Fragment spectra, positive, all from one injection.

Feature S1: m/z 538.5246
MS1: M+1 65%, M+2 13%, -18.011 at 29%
95.086:2[C7H11+] 109.102:1[C8H13+] 237.223:1[C16H29O+] 254.249:1[C16H32NO+] 266.285:5[C18H36N+] 284.296:4[C18H38NO+] 285.301:1 308.297:9[C20H38NO+] 309.299:2 312.257:3 326.307:28[C20H40NO2+] 327.310:7 328.313:1 502.503:1[C34H64NO+ (loss of 2 H2O)] 520.512:12[C34H66NO2+ (loss of H2O)] 521.515:5 522.518:1 538.523:100[precursor]
Call: Composition C34H68NO3+; not identified further. RT = 8.7 min

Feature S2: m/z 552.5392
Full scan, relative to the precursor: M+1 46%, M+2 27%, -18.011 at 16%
95.086:2[C7H11+] 109.102:1 266.285:5[C18H36N+] 268.265:2[C17H34NO+] 284.297:4[C18H38NO+] 308.297:10[C20H38NO+] 309.300:3 312.255:3[C18H34NO3+] 322.312:1 326.307:32[C20H40NO2+] 327.310:7 340.323:4[C21H42NO2+] 411.387:1 516.516:2[C35H66NO+ (loss of 2 H2O)] 534.528:16[C35H68NO2+ (loss of H2O)] 535.531:7 536.535:2 552.540:100[precursor]
Call: Composition C35H70NO3+; not identified further. Likely class: Sphingolipids. RT = 8.7 min

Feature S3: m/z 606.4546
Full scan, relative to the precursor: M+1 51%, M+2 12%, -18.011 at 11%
104.107:29[C5H14NO+] 184.074:100[C5H15NO4P+] 185.077:6 425.402:19[C27H53O3+] 588.443:22[C32H63NO6P+ (loss of H2O)] 589.446:10 606.454:30[precursor]
Call: LPC 24:1, C32H64NO7P, [M+H]+; lysophosphatidylcholine by its class-specific fragments. Double-bond position and branching are not determined. RT = 8.5 min

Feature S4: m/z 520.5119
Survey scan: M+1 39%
95.085:2[C7H11+] 109.102:1[C8H13+] 137.061:1[C8H9O2+] 236.238:1[C16H30N+] 237.222:1[C16H29O+] 254.249:4[C16H32NO+] 266.286:3[C18H36N+] 278.248:1[C18H32NO+] 284.294:1[C18H38NO+] 320.302:1 350.380:6[C24H48N+] 351.383:1 368.390:3[C24H50NO+] 502.501:7[C34H64NO+ (loss of H2O)] 503.505:3 504.384:2 505.387:1 520.512:100[precursor]
Call: Composition C34H66NO2+; not identified further. Likely class: Sphingolipids. RT = 8.6 min

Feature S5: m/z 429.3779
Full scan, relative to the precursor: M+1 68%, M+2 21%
137.096:4[C9H13O+] 149.096:12[C10H13O+] 151.076:5[C9H11O2+] 163.112:20[C11H15O+] 165.092:100[C10H13O2+] 166.095:12 175.113:8[C12H15O+] 177.092:12[C11H13O2+] 187.113:4 191.108:14[C12H15O2+] 201.128:4 205.123:13[C13H17O2+] 219.139:6[C14H19O2+] 401.345:3 429.376:11[precursor]
Call: Composition C29H49O2+; not identified further. Likely class: Prenol lipids. RT = 8.8 min.
Chance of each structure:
- Cc1c(C)c2c(c(C)c1O)C=CC(C)(CCCC(C)CCCC(C)CCCC(C)C)O2 as [M+H]+: 12%
- Tocopherylquinone, CC1=C(C)C(=O)C(CCC(C)(O)CCCC(C)CCCC(C)CCCC(C)C)=C(C)C1=O as [M+H-H2O]+: 9%
- Cc1c(C)c2c(c(C)c1O)CCC(C)(CCCC(C)CCCC(C)CCCC(C)(C)O)O2 as [M+H-H2O]+: 4%
- 13-hydroxy-alpha-tocopherol, Cc1c(C)c2c(c(C)c1O)CCC(C)(CCCC(C)CCCC(C)CCCC(C)CO)O2 as [M+H-H2O]+: 3%
- other: 72%

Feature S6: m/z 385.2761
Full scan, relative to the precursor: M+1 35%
91.054:50[C7H7+] 93.070:16[C7H9+] 105.070:34[C8H9+] 107.086:18[C8H11+] 115.054:17[C9H7+] 117.070:26[C9H9+] 119.086:23[C9H11+] 128.063:13[C10H8+•] 129.070:19[C10H9+] 131.087:39[C10H11+] 133.102:22[C10H13+] 135.117:16[C10H15+] 137.060:100[C8H9O2+] 143.087:19[C11H11+] 145.102:14[C11H13+] 147.118:22[C11H15+] 159.118:24[C12H15+] 161.134:19[C12H17+]
Call: Composition C25H37O3+; not identified further. RT = 8.5 min

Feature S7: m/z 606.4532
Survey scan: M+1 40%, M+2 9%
104.107:28[C5H14NO+] 145.061:4 155.011:3 184.074:100[C5H15NO4P+] 185.078:6 425.402:16[C27H53O3+] 588.442:20[C32H63NO6P+ (loss of H2O)] 589.447:8 606.454:29[precursor]
Call: Level 3: LPC 24:1 | C32H64NO7P | [M+H]+. RT = 8.5 min

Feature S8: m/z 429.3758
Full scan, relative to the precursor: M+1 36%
137.097:4[C9H13O+] 149.096:11[C10H13O+] 151.076:5[C9H11O2+] 163.112:21[C11H15O+] 165.092:100[C10H13O2+] 166.095:11 167.071:12 175.113:8[C12H15O+] 177.092:12[C11H13O2+] 187.113:3 191.107:12[C12H15O2+] 201.128:4 205.123:12[C13H17O2+] 219.139:5[C14H19O2+] 429.375:10[precursor]
Call: Composition C29H49O2+; not identified further. Likely class: Prenol lipids. RT = 8.7 min.
Chance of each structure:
- Cc1c(C)c2c(c(C)c1O)C=CC(C)(CCCC(C)CCCC(C)CCCC(C)C)O2 as [M+H]+: 12%
- Tocopherylquinone, CC1=C(C)C(=O)C(CCC(C)(O)CCCC(C)CCCC(C)CCCC(C)C)=C(C)C1=O as [M+H-H2O]+: 9%
- Cc1c(C)c2c(c(C)c1O)CCC(C)(CCCC(C)CCCC(C)CCCC(C)(C)O)O2 as [M+H-H2O]+: 4%
- 13-hydroxy-alpha-tocopherol, Cc1c(C)c2c(c(C)c1O)CCC(C)(CCCC(C)CCCC(C)CCCC(C)CO)O2 as [M+H-H2O]+: 3%
- other: 72%

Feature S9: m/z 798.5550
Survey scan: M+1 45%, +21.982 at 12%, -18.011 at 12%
184.074:4[C5H15NO4P+] 326.307:4 537.511:4 538.524:100 539.527:69 540.529:15
Call: C40H81NO12P+; most likely C40H80NO12P as [M+H]+. No structure assigned. Likely class: Sphingolipids. RT = 8.5 min

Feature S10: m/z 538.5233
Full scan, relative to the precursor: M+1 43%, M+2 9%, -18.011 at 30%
95.085:2[C7H11+] 109.101:1[C8H13+] 237.223:1[C16H29O+] 254.250:2[C16H32NO+] 266.286:4[C18H36N+] 267.291:2 284.296:4[C18H38NO+] 285.301:1 308.297:8[C20H38NO+] 309.299:2 312.255:3[C18H34NO3+] 326.307:26[C20H40NO2+] 327.310:6 328.315:1 520.512:12[C34H66NO2+ (loss of H2O)] 521.517:3 522.524:1 538.523:100[precursor]
Call: Composition C34H68NO3+; not identified further. Likely class: Sphingolipids. RT = 8.7 min

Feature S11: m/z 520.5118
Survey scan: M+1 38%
95.085:3[C7H11+] 109.102:2[C8H13+] 137.060:8[C8H9O2+] 155.010:2 254.249:5[C16H32NO+] 266.286:2[C18H36N+] 284.297:3[C18H38NO+] 320.296:2[C21H38NO+] 350.380:14[C24H48N+] 351.383:3 368.391:8[C24H50NO+] 369.392:2 417.376:3 418.378:2 502.501:7[C34H64NO+ (loss of H2O)] 503.504:3 504.385:4 520.513:100[precursor]
Call: Tentative composition C34H66NO2+. RT = 8.7 min

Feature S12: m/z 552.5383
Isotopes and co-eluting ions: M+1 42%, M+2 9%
95.086:1[C7H11+] 266.286:4[C18H36N+] 268.266:1[C17H34NO+] 284.296:4[C18H38NO+] 308.297:7[C20H38NO+] 309.300:2 322.312:1 326.307:25[C20H40NO2+] 327.310:6 340.323:3[C21H42NO2+] 411.386:5[C26H51O3+] 412.388:2 516.518:1[C35H66NO+ (loss of 2 H2O)] 534.528:11[C35H68NO2+ (loss of H2O)] 535.530:4 536.534:1 538.522:3[C34H68NO3+ (loss of CH2)] 552.539:100[precursor]
Call: Lipid Cer 35:0;O3 (C35H71NO4, [M+H-H2O]+); chains and positions are not fixed. RT = 8.7 min
